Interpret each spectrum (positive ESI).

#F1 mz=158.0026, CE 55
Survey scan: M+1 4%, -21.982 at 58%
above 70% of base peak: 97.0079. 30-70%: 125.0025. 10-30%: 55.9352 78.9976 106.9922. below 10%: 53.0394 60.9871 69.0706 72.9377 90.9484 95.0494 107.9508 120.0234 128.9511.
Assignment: Unassigned. RT 3.2 min.

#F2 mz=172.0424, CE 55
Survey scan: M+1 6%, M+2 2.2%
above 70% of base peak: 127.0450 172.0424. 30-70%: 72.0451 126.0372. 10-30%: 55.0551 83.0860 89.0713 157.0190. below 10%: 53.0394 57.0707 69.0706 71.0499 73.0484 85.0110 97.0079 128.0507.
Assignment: C7H10NO2S+; most likely C7H9NO2S as [M+H]+. No structure assigned. Likely class: Azoles. RT 3.2 min.
Peak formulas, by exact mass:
172.0424 = precursor
157.0190 = C6H7NO2S+•
126.0372 = C6H8NS+ loss of CH2O2
72.0451 = C3H6NO+ loss of C4H4OS
71.0499 = C4H7O+
55.0551 = C4H7+
53.0394 = C4H5+

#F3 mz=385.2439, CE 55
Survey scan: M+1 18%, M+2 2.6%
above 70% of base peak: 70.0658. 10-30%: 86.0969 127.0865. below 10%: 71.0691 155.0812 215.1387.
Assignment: C18H33N4O5+; most likely C18H32N4O5 as [M+H]+. No structure assigned. Likely class: Polypeptides. RT 3.4 min.
Structure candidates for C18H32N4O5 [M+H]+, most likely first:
12% CCC(C)C(N)C(=O)NCC(=O)N1CCCC1C(=O)NC(C(=O)O)C(C)C (in silico)
88% none of these
Peak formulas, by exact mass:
215.1387 = C10H19N2O3+
155.0812 = C7H11N2O2+
127.0865 = C6H11N2O+
86.0969 = C5H12N+
70.0658 = C4H8N+

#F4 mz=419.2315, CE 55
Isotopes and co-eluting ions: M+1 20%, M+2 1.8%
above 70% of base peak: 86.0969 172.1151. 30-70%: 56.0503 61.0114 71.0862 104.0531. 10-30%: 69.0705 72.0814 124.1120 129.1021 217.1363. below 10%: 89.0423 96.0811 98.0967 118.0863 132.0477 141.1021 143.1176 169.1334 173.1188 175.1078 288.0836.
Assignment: C18H35N4O5S+; most likely C18H34N4O5S as [M+H]+. No structure assigned. Likely class: Polypeptides. RT 3.9 min.
Peak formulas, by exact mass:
172.1151 = C9H18NS+
169.1334 = C9H17N2O+
141.1021 = C7H13N2O+
129.1021 = C6H13N2O+
124.1120 = C8H14N+
118.0863 = C5H12NO2+
104.0531 = C4H10NS+
98.0967 = C6H12N+
96.0811 = C6H10N+
89.0423 = C4H9S+
86.0969 = C5H12N+
72.0814 = C4H10N+
71.0862 = C5H11+
69.0705 = C5H9+
61.0114 = C2H5S+
56.0503 = C3H6N+

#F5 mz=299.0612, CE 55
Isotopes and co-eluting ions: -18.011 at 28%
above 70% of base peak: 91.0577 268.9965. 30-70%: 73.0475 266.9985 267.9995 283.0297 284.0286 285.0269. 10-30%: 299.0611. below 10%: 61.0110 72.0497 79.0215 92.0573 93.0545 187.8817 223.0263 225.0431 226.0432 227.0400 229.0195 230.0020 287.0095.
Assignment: Unknown. RT 3.9 min.

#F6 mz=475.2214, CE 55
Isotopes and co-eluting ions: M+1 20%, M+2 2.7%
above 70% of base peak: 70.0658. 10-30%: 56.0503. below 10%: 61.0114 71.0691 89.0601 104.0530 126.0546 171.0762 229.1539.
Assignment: The ion is C20H35N4O7S+. RT 4.0 min.
Peak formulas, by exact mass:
171.0762 = C7H11N2O3+
70.0658 = C4H8N+
61.0114 = C2H5S+
56.0503 = C3H6N+

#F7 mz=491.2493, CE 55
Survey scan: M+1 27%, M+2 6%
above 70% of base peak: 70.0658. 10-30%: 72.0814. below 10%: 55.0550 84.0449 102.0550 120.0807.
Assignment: The ion is C24H35N4O7+. Likely class: Carboxylic acids and derivatives. RT 4.0 min.
Peak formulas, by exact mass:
72.0814 = C4H10N+
70.0658 = C4H8N+

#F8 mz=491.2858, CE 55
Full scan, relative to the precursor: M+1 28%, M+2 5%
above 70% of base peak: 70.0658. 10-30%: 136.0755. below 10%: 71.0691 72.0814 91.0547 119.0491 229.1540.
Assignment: The ion is C25H39N4O6+. RT 4.0 min.
Peak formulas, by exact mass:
136.0755 = C8H10NO+
72.0814 = C4H10N+
70.0658 = C4H8N+

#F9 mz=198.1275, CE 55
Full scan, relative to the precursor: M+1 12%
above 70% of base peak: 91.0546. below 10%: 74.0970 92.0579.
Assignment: The ion is C14H16N+. Likely class: Benzene and substituted derivatives. RT 4.2 min.
Peak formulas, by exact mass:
91.0546 = C7H7+

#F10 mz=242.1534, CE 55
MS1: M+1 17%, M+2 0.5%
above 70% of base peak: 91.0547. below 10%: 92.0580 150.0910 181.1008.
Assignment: The ion is C16H20NO+. Likely class: Benzene and substituted derivatives. RT 4.2 min.
Peak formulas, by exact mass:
91.0547 = C7H7+

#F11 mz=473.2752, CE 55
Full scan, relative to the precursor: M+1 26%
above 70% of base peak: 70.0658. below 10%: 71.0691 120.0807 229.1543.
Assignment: The ion is C25H37N4O5+. Likely class: Polypeptides. RT 4.6 min.
Peak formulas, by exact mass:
120.0807 = C8H10N+
70.0658 = C4H8N+

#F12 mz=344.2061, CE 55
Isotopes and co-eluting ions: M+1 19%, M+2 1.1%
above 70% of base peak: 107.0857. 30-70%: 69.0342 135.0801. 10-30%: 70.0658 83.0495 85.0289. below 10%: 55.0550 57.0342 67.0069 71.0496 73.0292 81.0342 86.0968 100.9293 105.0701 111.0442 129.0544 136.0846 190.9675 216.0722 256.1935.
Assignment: The ion is C17H30NO6+. RT 4.8 min.
Peak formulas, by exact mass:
135.0801 = C9H11O+
129.0544 = C6H9O3+
111.0442 = C6H7O2+
107.0857 = C8H11+
105.0701 = C8H9+
85.0289 = C4H5O2+
83.0495 = C5H7O+
81.0342 = C5H5O+
73.0292 = C3H5O2+
71.0496 = C4H7O+
69.0342 = C4H5O+
57.0342 = C3H5O+
55.0550 = C4H7+

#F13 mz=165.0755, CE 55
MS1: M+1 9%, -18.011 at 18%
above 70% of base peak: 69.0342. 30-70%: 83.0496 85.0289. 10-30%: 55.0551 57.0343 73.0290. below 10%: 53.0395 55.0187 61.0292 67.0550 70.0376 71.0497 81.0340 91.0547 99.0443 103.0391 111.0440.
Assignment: The ion is C6H13O5+. Likely class: Organooxygen compounds. RT 4.9 min.
Structure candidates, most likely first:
30% Mannitol, OCC(O)C(O)C(O)C(O)CO as [M+H-H2O]+
8% 1,5-anhydro-glucitol, OCC1OCC(O)C(O)C1O as [M+H]+
4% 2-(hydroxymethyl)pentane-1,2,3,4,5-pentol, OCC(O)C(O)C(O)(CO)CO as [M+H-H2O]+
3% OCC(O)C(O)C(O)CC(O)O as [M+H-H2O]+ (in silico)
55% none of these
Peak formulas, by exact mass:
111.0440 = C6H7O2+ loss of 3 H2O
103.0391 = C4H7O3+ loss of C2H6O2
85.0289 = C4H5O2+ loss of C2H8O3
83.0496 = C5H7O+ loss of CH6O4
81.0340 = C5H5O+ loss of CH8O4
73.0290 = C3H5O2+ loss of C3H8O3
71.0497 = C4H7O+ loss of C2H6O4
69.0342 = C4H5O+ loss of C2H8O4
61.0292 = C2H5O2+
57.0343 = C3H5O+
55.0551 = C4H7+
55.0187 = C3H3O+
53.0395 = C4H5+

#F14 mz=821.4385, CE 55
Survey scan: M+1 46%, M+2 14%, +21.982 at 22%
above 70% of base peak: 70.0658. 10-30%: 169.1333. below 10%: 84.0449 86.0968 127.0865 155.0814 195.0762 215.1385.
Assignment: The ion is C38H61N8O12+. Likely class: Polypeptides. RT 4.9 min.
Peak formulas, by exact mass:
215.1385 = C10H19N2O3+
169.1333 = C9H17N2O+
127.0865 = C6H11N2O+
84.0449 = C4H6NO+
70.0658 = C4H8N+

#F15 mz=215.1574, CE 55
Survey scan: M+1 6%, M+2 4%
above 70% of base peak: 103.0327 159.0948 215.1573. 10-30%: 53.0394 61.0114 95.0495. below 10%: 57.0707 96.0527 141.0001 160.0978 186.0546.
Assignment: C11H23N2S+; most likely C11H22N2S as [M+H]+. No structure assigned. RT 5.1 min.
Structure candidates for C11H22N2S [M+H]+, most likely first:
5% CCCCN(CCCC)C1=NCCS1 (in silico)
5% 1,3-dibutylimidazolidine-2-thione, CCCCN1CCN(CCCC)C1=S
90% none of these
Peak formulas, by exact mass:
215.1573 = precursor
159.0948 = C7H15N2S+ loss of C4H8
103.0327 = C3H7N2S+
61.0114 = C2H5S+
57.0707 = C4H9+
53.0394 = C4H5+

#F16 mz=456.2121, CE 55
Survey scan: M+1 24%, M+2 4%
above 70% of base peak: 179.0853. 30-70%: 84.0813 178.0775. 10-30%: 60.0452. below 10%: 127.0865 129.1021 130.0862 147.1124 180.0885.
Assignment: The ion is C24H30N3O6+. RT 5.6 min.
Peak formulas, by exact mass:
179.0853 = C14H11+
178.0775 = C14H10+•
130.0862 = C6H12NO2+
129.1021 = C6H13N2O+
84.0813 = C5H10N+
60.0452 = C2H6NO+

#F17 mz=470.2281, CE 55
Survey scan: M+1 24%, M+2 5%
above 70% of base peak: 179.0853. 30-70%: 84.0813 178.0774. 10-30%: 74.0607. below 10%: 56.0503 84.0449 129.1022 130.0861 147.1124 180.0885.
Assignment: The ion is C25H32N3O6+. Likely class: Fluorenes. RT 5.7 min.
Peak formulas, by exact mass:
179.0853 = C14H11+
178.0774 = C14H10+•
130.0861 = C6H12NO2+
129.1022 = C6H13N2O+
84.0813 = C5H10N+
74.0607 = C3H8NO+
56.0503 = C3H6N+

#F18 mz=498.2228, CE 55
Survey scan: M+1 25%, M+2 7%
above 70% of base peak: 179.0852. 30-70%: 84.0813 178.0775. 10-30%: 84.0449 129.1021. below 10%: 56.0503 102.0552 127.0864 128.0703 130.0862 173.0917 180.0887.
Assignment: The ion is C26H32N3O7+. RT 5.7 min.
Peak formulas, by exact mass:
179.0852 = C14H11+
178.0775 = C14H10+•
130.0862 = C6H12NO2+
129.1021 = C6H13N2O+
127.0864 = C6H11N2O+
84.0813 = C5H10N+
84.0449 = C4H6NO+

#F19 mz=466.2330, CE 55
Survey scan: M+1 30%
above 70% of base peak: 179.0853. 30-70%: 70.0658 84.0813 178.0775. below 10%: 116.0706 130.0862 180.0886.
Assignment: The ion is C26H32N3O5+. Likely class: Fluorenes. RT 5.8 min.
Peak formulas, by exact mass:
179.0853 = C14H11+
178.0775 = C14H10+•
116.0706 = C5H10NO2+
84.0813 = C5H10N+
70.0658 = C4H8N+

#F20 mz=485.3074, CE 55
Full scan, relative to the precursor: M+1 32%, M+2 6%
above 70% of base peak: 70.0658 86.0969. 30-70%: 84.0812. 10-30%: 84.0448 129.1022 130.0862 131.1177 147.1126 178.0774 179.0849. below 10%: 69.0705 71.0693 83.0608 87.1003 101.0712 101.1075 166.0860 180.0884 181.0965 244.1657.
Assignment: The ion is C22H41N6O6+. Likely class: Polypeptides. RT 5.8 min.
Peak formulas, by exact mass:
179.0849 = C14H11+
178.0774 = C14H10+•
166.0860 = C9H12NO2+
147.1126 = C6H15N2O2+
131.1177 = C6H15N2O+
130.0862 = C6H12NO2+
129.1022 = C6H13N2O+
86.0969 = C5H12N+
84.0812 = C5H10N+
84.0448 = C4H6NO+
83.0608 = C4H7N2+
70.0658 = C4H8N+
69.0705 = C5H9+

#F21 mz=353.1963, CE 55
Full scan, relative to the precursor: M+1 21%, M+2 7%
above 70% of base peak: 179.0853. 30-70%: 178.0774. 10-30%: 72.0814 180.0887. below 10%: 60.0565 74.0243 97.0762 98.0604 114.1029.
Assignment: C20H25N4O2+; most likely C20H24N4O2 as [M+H]+. No structure assigned. RT 5.9 min.
Structure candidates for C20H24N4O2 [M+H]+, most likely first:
22% N=C(N)NCCCCNC(=O)OCC1c2ccccc2-c2ccccc21 (in silico)
78% none of these
Peak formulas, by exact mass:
179.0853 = C14H11+
178.0774 = C14H10+•
72.0814 = C4H10N+

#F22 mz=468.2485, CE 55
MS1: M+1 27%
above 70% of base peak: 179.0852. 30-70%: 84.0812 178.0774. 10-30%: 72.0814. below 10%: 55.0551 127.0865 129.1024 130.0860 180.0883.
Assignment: The ion is C26H34N3O5+. RT 5.9 min.
Peak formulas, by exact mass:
179.0852 = C14H11+
178.0774 = C14H10+•
130.0860 = C6H12NO2+
84.0812 = C5H10N+
72.0814 = C4H10N+

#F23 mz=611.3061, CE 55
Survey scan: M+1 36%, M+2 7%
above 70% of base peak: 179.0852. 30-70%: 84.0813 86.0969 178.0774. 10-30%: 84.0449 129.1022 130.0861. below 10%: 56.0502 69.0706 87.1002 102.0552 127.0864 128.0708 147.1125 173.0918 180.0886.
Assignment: The ion is C32H43N4O8+. Likely class: Polypeptides. RT 6.0 min.
Peak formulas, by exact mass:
179.0852 = C14H11+
178.0774 = C14H10+•
130.0861 = C6H12NO2+
129.1022 = C6H13N2O+
127.0864 = C6H11N2O+
102.0552 = C4H8NO2+
86.0969 = C5H12N+
84.0813 = C5H10N+
84.0449 = C4H6NO+
69.0706 = C5H9+

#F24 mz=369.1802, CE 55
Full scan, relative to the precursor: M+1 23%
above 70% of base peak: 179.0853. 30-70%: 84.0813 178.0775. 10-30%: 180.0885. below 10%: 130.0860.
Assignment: C21H25N2O4+; most likely C21H24N2O4 as [M+H]+. No structure assigned. Likely class: Fluorenes. RT 6.0 min.
Structure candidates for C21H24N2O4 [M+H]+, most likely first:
30% NC(CCCCNC(=O)OCC1c2ccccc2-c2ccccc21)C(=O)O
27% Fmoc-Lys-OH, NCCCCC(NC(=O)OCC1c2ccccc2-c2ccccc21)C(=O)O
43% none of these
Peak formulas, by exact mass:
179.0853 = C14H11+
178.0775 = C14H10+•
84.0813 = C5H10N+

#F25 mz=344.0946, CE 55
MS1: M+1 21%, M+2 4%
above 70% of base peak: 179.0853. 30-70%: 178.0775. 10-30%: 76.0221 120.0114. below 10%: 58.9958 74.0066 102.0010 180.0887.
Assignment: C18H18NO4S+; most likely C18H17NO4S as [M+H]+. No structure assigned. RT 6.1 min.
Structure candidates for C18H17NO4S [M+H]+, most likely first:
40% Fmoc-cysteine, O=C(NC(CS)C(=O)O)OCC1c2ccccc2-c2ccccc21
26% NC(CSC(=O)OCC1c2ccccc2-c2ccccc21)C(=O)O
34% none of these
Peak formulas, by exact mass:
179.0853 = C14H11+
178.0775 = C14H10+•
120.0114 = C3H6NO2S+
76.0221 = C2H6NS+
58.9958 = C2H3S+

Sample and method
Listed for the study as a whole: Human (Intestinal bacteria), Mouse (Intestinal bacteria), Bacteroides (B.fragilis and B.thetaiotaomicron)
Instrument: Thermo Q-Exactive HF
Sample metadata: treatment: 13C-labelled inulin tracer; time: 24 h; material: microbial cells; method: Fmoc-derivatization-LC-HRMS; sample source: mouse feces
Project: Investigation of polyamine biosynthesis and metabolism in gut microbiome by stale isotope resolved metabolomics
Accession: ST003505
